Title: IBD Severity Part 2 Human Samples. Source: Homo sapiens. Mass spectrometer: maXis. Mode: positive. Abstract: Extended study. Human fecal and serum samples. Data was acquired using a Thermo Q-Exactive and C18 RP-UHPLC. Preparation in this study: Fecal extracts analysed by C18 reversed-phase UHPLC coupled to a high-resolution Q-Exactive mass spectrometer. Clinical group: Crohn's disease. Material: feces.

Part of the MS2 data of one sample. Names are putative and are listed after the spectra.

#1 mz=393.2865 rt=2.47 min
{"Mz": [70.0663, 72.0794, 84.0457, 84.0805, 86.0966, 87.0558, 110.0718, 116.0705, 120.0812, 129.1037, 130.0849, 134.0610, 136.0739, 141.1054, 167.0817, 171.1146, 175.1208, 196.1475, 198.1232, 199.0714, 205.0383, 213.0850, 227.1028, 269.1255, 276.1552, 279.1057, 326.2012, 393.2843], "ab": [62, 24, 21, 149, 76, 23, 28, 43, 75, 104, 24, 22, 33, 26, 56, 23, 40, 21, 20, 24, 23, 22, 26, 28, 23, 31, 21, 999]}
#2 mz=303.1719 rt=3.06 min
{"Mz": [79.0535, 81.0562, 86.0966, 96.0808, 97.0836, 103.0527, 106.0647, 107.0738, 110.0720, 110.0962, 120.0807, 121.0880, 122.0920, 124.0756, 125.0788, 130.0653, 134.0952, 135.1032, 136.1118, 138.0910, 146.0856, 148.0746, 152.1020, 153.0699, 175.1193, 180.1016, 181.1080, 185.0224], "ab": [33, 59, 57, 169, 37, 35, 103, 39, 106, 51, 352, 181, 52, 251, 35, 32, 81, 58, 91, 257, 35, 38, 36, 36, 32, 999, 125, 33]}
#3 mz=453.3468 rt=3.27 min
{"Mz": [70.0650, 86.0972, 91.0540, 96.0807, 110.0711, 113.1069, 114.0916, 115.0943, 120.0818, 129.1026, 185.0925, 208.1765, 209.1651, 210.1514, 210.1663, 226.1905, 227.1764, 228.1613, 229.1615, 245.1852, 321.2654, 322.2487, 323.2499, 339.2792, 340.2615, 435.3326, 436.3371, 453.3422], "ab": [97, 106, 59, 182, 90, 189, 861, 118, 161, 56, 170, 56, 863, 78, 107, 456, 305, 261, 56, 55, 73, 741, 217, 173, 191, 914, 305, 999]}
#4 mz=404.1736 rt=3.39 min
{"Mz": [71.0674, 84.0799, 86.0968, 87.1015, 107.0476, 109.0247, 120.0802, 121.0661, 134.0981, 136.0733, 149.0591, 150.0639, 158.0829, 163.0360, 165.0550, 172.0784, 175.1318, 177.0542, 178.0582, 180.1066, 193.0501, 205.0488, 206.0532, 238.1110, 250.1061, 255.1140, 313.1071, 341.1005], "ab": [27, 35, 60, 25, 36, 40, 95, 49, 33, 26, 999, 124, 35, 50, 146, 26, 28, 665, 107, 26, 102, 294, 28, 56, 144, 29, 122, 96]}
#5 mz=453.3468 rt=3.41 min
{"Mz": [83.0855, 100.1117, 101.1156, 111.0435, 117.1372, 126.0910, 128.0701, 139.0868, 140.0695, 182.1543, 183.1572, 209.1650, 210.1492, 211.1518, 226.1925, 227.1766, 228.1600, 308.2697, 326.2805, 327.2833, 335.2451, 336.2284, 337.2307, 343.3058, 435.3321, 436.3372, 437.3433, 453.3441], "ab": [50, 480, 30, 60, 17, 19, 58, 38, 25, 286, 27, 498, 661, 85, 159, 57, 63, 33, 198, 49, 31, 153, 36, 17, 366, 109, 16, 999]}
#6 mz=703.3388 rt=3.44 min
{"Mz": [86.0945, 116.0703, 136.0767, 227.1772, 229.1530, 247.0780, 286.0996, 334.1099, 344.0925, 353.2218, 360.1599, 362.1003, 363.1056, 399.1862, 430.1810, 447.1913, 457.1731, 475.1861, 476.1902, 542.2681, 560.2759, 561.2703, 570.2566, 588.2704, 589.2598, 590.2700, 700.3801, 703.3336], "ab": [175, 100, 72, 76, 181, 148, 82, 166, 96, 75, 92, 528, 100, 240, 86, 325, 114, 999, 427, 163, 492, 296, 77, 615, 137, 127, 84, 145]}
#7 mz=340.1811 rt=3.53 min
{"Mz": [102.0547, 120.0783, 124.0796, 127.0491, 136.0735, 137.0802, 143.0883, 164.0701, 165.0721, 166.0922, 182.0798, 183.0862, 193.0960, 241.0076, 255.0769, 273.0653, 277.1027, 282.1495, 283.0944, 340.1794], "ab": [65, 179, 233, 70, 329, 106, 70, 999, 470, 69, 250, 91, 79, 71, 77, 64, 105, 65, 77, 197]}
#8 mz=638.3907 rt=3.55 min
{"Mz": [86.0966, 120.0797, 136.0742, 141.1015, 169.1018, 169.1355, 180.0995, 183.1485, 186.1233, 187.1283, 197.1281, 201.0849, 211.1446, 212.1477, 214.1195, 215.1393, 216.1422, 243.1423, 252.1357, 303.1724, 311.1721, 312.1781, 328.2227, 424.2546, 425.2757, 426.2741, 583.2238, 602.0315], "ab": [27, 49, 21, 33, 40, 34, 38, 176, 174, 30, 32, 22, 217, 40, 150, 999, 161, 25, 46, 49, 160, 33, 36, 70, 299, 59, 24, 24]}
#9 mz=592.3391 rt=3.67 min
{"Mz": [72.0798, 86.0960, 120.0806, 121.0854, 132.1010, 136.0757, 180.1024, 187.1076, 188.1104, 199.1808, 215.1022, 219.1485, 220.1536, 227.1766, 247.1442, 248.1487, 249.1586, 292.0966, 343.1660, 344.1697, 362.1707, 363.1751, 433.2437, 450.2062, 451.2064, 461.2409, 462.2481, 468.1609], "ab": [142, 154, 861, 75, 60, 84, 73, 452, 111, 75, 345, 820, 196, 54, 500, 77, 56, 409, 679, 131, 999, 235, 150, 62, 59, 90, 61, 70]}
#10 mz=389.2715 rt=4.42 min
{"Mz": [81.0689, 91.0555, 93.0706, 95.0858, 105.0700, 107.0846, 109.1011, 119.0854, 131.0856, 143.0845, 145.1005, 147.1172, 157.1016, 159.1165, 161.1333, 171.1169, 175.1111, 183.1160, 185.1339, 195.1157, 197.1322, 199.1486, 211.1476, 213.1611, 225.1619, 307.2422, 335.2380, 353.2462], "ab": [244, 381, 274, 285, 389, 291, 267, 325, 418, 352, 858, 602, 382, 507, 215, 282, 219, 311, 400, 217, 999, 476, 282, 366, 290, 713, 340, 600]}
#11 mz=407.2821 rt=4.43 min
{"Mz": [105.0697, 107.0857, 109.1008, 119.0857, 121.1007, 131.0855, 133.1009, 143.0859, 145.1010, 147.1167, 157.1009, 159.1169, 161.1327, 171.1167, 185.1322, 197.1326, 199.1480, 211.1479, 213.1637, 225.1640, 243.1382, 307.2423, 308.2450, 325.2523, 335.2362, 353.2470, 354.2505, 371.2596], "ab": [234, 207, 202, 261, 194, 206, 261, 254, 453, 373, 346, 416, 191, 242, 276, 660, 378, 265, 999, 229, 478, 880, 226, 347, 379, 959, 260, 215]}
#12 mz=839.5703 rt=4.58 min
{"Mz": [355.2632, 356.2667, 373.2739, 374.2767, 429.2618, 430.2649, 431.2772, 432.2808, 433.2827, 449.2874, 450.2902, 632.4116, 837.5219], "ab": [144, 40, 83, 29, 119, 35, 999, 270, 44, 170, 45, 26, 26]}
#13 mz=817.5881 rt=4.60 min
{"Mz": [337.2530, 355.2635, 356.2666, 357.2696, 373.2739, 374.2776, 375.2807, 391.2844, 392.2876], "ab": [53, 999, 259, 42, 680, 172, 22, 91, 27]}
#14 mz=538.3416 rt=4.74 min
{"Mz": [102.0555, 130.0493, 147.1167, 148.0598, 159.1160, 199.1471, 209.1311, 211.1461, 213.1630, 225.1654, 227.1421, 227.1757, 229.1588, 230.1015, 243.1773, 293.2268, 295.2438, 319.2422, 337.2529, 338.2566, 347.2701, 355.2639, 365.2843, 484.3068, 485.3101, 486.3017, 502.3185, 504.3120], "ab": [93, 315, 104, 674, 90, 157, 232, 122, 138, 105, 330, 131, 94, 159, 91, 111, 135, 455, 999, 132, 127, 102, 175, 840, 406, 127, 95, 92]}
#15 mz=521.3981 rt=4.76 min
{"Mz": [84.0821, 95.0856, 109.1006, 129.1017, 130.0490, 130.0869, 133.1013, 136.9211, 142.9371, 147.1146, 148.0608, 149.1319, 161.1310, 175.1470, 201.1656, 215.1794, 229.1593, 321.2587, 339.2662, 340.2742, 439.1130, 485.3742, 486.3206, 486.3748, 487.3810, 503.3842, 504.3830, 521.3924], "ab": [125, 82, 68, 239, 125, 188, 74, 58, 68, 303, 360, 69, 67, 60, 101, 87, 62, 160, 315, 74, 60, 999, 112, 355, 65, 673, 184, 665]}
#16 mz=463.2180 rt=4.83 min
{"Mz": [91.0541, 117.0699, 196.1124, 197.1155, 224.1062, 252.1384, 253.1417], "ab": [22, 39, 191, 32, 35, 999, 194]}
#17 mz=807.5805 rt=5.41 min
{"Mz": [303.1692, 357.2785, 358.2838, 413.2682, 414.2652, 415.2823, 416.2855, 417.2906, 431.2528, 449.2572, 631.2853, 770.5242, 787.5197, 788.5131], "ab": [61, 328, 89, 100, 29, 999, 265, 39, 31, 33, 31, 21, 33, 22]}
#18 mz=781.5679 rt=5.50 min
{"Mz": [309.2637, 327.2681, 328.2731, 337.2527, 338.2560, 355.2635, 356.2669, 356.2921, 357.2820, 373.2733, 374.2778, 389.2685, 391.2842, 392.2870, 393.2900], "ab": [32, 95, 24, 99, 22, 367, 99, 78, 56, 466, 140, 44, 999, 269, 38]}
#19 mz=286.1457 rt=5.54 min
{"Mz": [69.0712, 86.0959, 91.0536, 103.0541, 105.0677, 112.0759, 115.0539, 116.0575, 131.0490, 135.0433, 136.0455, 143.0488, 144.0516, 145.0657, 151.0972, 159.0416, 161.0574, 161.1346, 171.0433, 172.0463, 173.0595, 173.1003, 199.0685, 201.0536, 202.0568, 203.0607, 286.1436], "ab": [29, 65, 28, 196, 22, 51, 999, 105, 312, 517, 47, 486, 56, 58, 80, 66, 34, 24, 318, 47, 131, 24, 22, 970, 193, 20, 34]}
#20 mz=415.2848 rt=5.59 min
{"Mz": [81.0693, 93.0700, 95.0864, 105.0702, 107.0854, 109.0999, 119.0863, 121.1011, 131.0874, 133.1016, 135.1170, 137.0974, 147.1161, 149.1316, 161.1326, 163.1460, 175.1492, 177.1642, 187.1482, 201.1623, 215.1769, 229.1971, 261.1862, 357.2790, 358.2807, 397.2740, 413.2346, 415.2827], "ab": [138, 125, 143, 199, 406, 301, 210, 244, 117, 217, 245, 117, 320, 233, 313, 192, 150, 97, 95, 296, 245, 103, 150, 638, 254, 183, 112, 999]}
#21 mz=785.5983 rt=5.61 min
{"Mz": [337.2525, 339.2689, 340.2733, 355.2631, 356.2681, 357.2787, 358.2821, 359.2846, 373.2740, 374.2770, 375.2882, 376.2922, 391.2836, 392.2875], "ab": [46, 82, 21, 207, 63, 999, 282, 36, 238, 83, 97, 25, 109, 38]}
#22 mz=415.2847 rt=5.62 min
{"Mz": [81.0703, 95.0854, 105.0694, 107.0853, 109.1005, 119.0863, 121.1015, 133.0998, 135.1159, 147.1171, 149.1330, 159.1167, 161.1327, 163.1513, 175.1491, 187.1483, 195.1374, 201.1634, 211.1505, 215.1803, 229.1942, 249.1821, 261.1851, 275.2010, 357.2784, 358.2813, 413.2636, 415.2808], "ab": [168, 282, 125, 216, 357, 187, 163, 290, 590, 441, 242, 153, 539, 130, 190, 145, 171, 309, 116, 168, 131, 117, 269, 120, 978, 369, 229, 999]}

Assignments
1 (393.2865): Likely formula C19H38N4O3 ([M+Na]+, ion C19H38N4NaO3+). Likely class: Carboxylic acids and derivatives. This ion alone may not settle the call.
Peaks:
- 393.2843: C19H38N4NaO3+ precursor
- 198.1232: C9H16N3O2+
- 175.1208: C9H16N2Na+
- 167.0817: C8H11N2O2+
- 120.0812: C8H10N+
- 116.0705: C5H10NO2+
- 110.0718: C5H8N3+
- 87.0558: C3H7N2O+
- 86.0966: C5H12N+
- 84.0805: C5H10N+
2 (303.1719): The ion is C17H23N2O3+.
Peaks:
- 180.1016: C10H14NO2+
- 138.0910: C8H12NO+
- 136.1118: C9H14N+
- 134.0952: C9H12N+
- 124.0756: C7H10NO+
- 121.0880: C8H11N+•
- 120.0807: C8H10N+
- 110.0962: C7H12N+
- 106.0647: C7H8N+
- 96.0808: C6H10N+
- 86.0966: C5H12N+
3 (453.3468): The ion is C24H45N4O4+.
Peaks:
- 453.3422: C24H45N4O4+ precursor
- 435.3326: C24H43N4O3+ (H2O lost)
- 339.2792: C23H35N2+
- 322.2487: C18H32N3O2+
- 245.1852: C12H25N2O3+
- 228.1613: C15H20N2+•
- 226.1905: C12H24N3O+
- 209.1651: C12H21N2O+
- 185.0925: C8H13N2O3+
- 129.1026: C6H13N2O+
- 114.0916: C6H12NO+
- 113.1069: C6H13N2+
- 110.0711: C5H8N3+
- 96.0807: C6H10N+
- 91.0540: C7H7+
- 86.0972: C5H12N+
- 70.0650: C4H8N+
4 (404.1736): The ion is C21H26NO7+. (p = 0.99).
Peaks:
- 341.1005: C19H17O6+ (C2H9NO lost)
- 313.1071: C18H17O5+ (C3H9NO2 lost)
- 250.1061: C13H16NO4+
- 205.0488: C11H9O4+
- 193.0501: C10H9O4+
- 177.0542: C10H9O3+
- 165.0550: C9H9O3+
- 149.0591: C9H9O2+
- 120.0802: C8H10N+
- 86.0968: C5H12N+
5 (453.3468): The ion is C24H45N4O4+. Likely class: Lactams. (p = 1.00).
Peaks:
- 453.3441: C24H45N4O4+ precursor
- 435.3321: C24H43N4O3+ (H2O lost)
- 336.2284: C18H30N3O3+
- 326.2805: C18H36N3O2+
- 308.2697: C18H34N3O+
- 228.1600: C12H22NO3+
- 210.1492: C12H20NO2+
- 209.1650: C12H21N2O+
- 182.1543: C11H20NO+
- 139.0868: C7H11N2O+
- 128.0701: C6H10NO2+
- 111.0435: C6H7O2+
- 100.1117: C6H14N+
- 83.0855: C6H11+
6 (703.3388): Formula only (level 4): C37H41F3N8O3, [M+H]+.
Peaks:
- 703.3336: C37H42F3N8O3+ precursor
- 286.0996: C12H14F2N3O3+
- 247.0780: C12H9F2N4+
- 136.0767: C5H11FNO2+
- 116.0703: C5H10NO2+
7 (340.1811): No confident match or formula.
8 (638.3907): Likely formula C30H51N7O8 ([M+H]+, ion C30H52N7O8+). Likely class: Polypeptides.
Peaks:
- 426.2741: C25H36N3O3+
- 425.2757: C21H37N4O5+
- 424.2546: C20H34N5O5+
- 215.1393: C10H19N2O3+
- 211.1446: C11H19N2O2+
- 186.1233: C8H16N3O2+
- 183.1485: C10H19N2O+
- 120.0797: C8H10N+
9 (592.3391): Likely formula C29H45N5O8 ([M+H]+, ion C29H46N5O8+).
Possible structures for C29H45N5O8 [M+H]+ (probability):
- CCC(C)C(NC(=O)C(NC(=O)C(Cc1ccccc1)NC(=O)C(NC(=O)C(N)CC(=O)O)C(C)C)C(C)C)C(=O)O (in silico): 0.05
- CC(C)CC(NC(=O)C(NC(=O)C(Cc1ccccc1)NC(=O)C(NC(=O)C(N)CC(=O)O)C(C)C)C(C)C)C(=O)O (in silico): 0.05
- other: 0.90
Peaks:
- 451.2064: C22H31N2O8+
- 433.2437: C22H33N4O5+
- 362.1707: C18H24N3O5+
- 343.1660: C19H23N2O4+
- 292.0966: C18H14NO3+
- 249.1586: C14H21N2O2+
- 247.1442: C14H19N2O2+
- 219.1485: C13H19N2O+
- 215.1022: C9H15N2O4+
- 199.1808: C11H23N2O+
- 187.1076: C8H15N2O3+
- 180.1024: C10H14NO2+
- 136.0757: C8H10NO+
- 132.1010: C6H14NO2+
- 120.0806: C8H10N+
- 86.0960: C5H12N+
- 72.0798: C4H10N+
10 (389.2715): The ion is C24H37O4+. Likely class: Steroids and steroid derivatives. (p = 1.00).
Peaks:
- 353.2462: C24H33O2+ (2 H2O lost)
- 307.2422: C23H31+ (CH6O4 lost)
- 211.1476: C16H19+
- 199.1486: C15H19+
- 197.1322: C15H17+
- 195.1157: C15H15+
- 183.1160: C14H15+
- 175.1111: C12H15O+
- 171.1169: C13H15+
- 159.1165: C12H15+
- 157.1016: C12H13+
- 147.1172: C11H15+
- 145.1005: C11H13+
- 143.0845: C11H11+
- 131.0856: C10H11+
- 119.0854: C9H11+
- 109.1011: C8H13+
- 107.0846: C8H11+
- 105.0700: C8H9+
- 95.0858: C7H11+
- 93.0706: C7H9+
- 81.0689: C6H9+
11 (407.2821): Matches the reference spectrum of 3-alpha-7-beta-12-keto. Formula C24H38O5, ion [M+H]+, structure CC(CCC(=O)O)C1CCC2C3C(O)CC4CC(O)CCC4(C)C3CC(=O)C12C.
Peaks:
- 353.2470: C24H33O2+ (3 H2O lost)
- 335.2362: C24H31O+ (H8O4 lost)
- 325.2523: C23H33O+ (CH6O4 lost)
- 307.2423: C23H31+
- 213.1637: C16H21+
- 211.1479: C16H19+
- 199.1480: C15H19+
- 197.1326: C15H17+
- 185.1322: C14H17+
- 171.1167: C13H15+
- 161.1327: C12H17+
- 159.1169: C12H15+
- 157.1009: C12H13+
- 147.1167: C11H15+
- 145.1010: C11H13+
- 143.0859: C11H11+
- 133.1009: C10H13+
- 131.0855: C10H11+
- 121.1007: C9H13+
- 119.0857: C9H11+
- 109.1008: C8H13+
- 107.0857: C8H11+
- 105.0697: C8H9+
12 (839.5703): The ion is C48H80NaO10+. Likely class: Steroids and steroid derivatives. (p = 1.00).
Peaks:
- 373.2739: C24H37O3+
- 355.2632: C24H35O2+
13 (817.5881): The ion is C48H81O10+. Likely class: Steroids and steroid derivatives. (p = 1.00).
Peaks:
- 391.2844: C24H39O4+
- 373.2739: C24H37O3+
- 355.2635: C24H35O2+
- 337.2530: C24H33O+
14 (538.3416): [M+H]+, C29H47NO8, CC(CCC(=O)NC(CCC(=O)O)C(=O)O)C1CCC2C3C(O)CC4CC(O)CCC4(C)C3CC(O)C12C, Glu-CA [level 2].
Peaks:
- 484.3068: C29H42NO5+ (3 H2O lost)
- 355.2639: C24H35O2+
- 293.2268: C22H29+
- 230.1015: C10H16NO5+
- 229.1588: C16H21O+
- 227.1421: C16H19O+
- 213.1630: C16H21+
- 199.1471: C15H19+
- 159.1160: C12H15+
- 148.0598: C5H10NO4+
- 147.1167: C11H15+
- 130.0493: C5H8NO3+
- 102.0555: C4H8NO2+
15 (521.3981): [M+H]+ of C30H52N2O5: Lys-DCA, CC(CCC(=O)NC(CCCCN)C(=O)O)C1CCC2C3CCC4CC(O)CCC4(C)C3CC(O)C12C, or an isomer much like it. Likely class: Steroids and steroid derivatives.
Possible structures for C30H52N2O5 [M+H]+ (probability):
- Lys-DCA, CC(CCC(=O)NC(CCCCN)C(=O)O)C1CCC2C3CCC4CC(O)CCC4(C)C3CC(O)C12C: 0.14
- CC(CCC(=O)NCCCCC(N)C(=O)O)C1CCC2C3CCC4CC(O)CCC4(C)C3CC(O)C12C: 0.03
- other: 0.83
Peaks:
- 521.3924: C30H53N2O5+ precursor
- 503.3842: C30H51N2O4+ (H2O lost)
- 485.3742: C30H49N2O3+ (2 H2O lost)
- 229.1593: C16H21O+
- 215.1794: C16H23+
- 175.1470: C13H19+
- 149.1319: C11H17+
- 148.0608: C5H10NO4+
- 133.1013: C10H13+
- 130.0869: C6H12NO2+
- 130.0490: C5H8NO3+
- 129.1017: C6H13N2O+
- 109.1006: C8H13+
- 95.0856: C7H11+
16 (463.2180): desmethyl loperamide, CNC(=O)C(CCN1CCC(O)(c2ccc(Cl)cc2)CC1)(c1ccccc1)c1ccccc1; C28H31ClN2O2, [M+H]+. No standard was run.
Possible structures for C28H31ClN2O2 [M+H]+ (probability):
- desmethyl loperamide, CNC(=O)C(CCN1CCC(O)(c2ccc(Cl)cc2)CC1)(c1ccccc1)c1ccccc1: 0.99
- other: 0.01
Peaks:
- 252.1384: C17H18NO+
- 196.1124: C14H14N+
17 (807.5805): The ion is C48H80NaO8+. Likely class: Steroids and steroid derivatives.
Peaks:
- 413.2682: C26H37O4+
- 357.2785: C24H37O2+
18 (781.5679): The ion is C48H77O8+. Likely class: Steroids and steroid derivatives. (p = 1.00).
Peaks:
- 391.2842: C24H39O4+
- 389.2685: C24H37O4+
- 373.2733: C24H37O3+
- 355.2635: C24H35O2+
- 337.2527: C24H33O+
- 327.2681: C23H35O+
19 (286.1457): C17H19NO3, seen as [M+H]+. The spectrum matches Piperine, O=C(C=CC=Cc1ccc2c(c1)OCO2)N1CCCCC1 (MSI level 2). Class: Alkaloids and derivatives.
Peaks:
- 286.1436: C17H20NO3+ precursor
- 201.0536: C12H9O3+ (C5H11N lost)
- 173.0595: C11H9O2+
- 171.0433: C11H7O2+
- 143.0488: C10H7O+
- 135.0433: C8H7O2+
- 131.0490: C9H7O+
- 115.0539: C9H7+
- 112.0759: C6H10NO+
- 103.0541: C8H7+
- 86.0959: C5H12N+
20 (415.2848): Formula C24H40O4, ion [M+Na]+. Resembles ChenoDeoxyCholic acid (CC(CCC(=O)O)C1CCC2C3C(O)CC4CC(O)CCC4(C)C3CCC12C) but not peak for peak; possibly an isomer. Alternative with the same formula: CC(CCC(=O)O)C1CCC2C3CCC4C(O)C(O)CCC4(C)C3CCC12C. (Lipids and lipid-like molecules / Steroids and steroid derivatives).
Peaks:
- 415.2827: C24H40NaO4+ precursor
- 357.2790: C24H37O2+ (H3NaO2 lost)
- 187.1482: C14H19+
- 161.1326: C12H17+
- 149.1316: C11H17+
- 147.1161: C11H15+
- 135.1170: C10H15+
- 133.1016: C10H13+
- 121.1011: C9H13+
- 107.0854: C8H11+
- 105.0702: C8H9+
- 95.0864: C7H11+
21 (785.5983): The ion is C48H81O8+. Likely class: Steroids and steroid derivatives.
Possible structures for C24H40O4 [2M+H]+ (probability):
- Deoxycholic acid, CC(CCC(=O)O)C1CCC2C3CCC4CC(O)CCC4(C)C3CC(O)C12C: 0.30
- ChenoDeoxyCholic acid, CC(CCC(=O)O)C1CCC2C3C(O)CC4CC(O)CCC4(C)C3CCC12C: 0.13
- Hyodeoxycholic acid, CC(CCC(=O)O)C1CCC2C3CC(O)C4CC(O)CCC4(C)C3CCC12C: 0.05
- CC(CCC(=O)O)C1CCC2C3CCC4CC(O)CCC4(C)C3C(O)CC12C: 0.04
- 1beta,3alpha-Dihydroxy-5beta-cholan-24-oic Acid, CC(CCC(=O)O)C1CCC2C3CCC4CC(O)CC(O)C4(C)C3CCC12C: 0.03
- other: 0.45
Peaks:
- 391.2836: C24H39O4+
- 375.2882: C24H39O3+
- 373.2740: C24H37O3+
- 357.2787: C24H37O2+
- 355.2631: C24H35O2+
- 339.2689: C24H35O+
- 337.2525: C24H33O+
22 (415.2847): Level 2: ChenoDeoxyCholic acid | C24H40O4 | [M+Na]+ | CC(CCC(=O)O)C1CCC2C3C(O)CC4CC(O)CCC4(C)C3CCC12C Alternative with the same formula: CC(CCC(=O)O)C1CCC2C3CCC4C(O)C(O)CCC4(C)C3CCC12C.
Peaks:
- 415.2808: C24H40NaO4+ precursor
- 357.2784: C24H37O2+ (H3NaO2 lost)
- 275.2010: C18H27O2+
- 261.1851: C17H25O2+
- 249.1821: C14H26NaO2+
- 229.1942: C17H25+
- 201.1634: C15H21+
- 195.1374: C12H19O2+
- 187.1483: C14H19+
- 161.1327: C12H17+
- 159.1167: C12H15+
- 149.1330: C11H17+
- 147.1171: C11H15+
- 135.1159: C10H15+
- 121.1015: C9H13+
- 119.0863: C9H11+
- 109.1005: C8H13+
- 107.0853: C8H11+
- 105.0694: C8H9+
- 95.0854: C7H11+
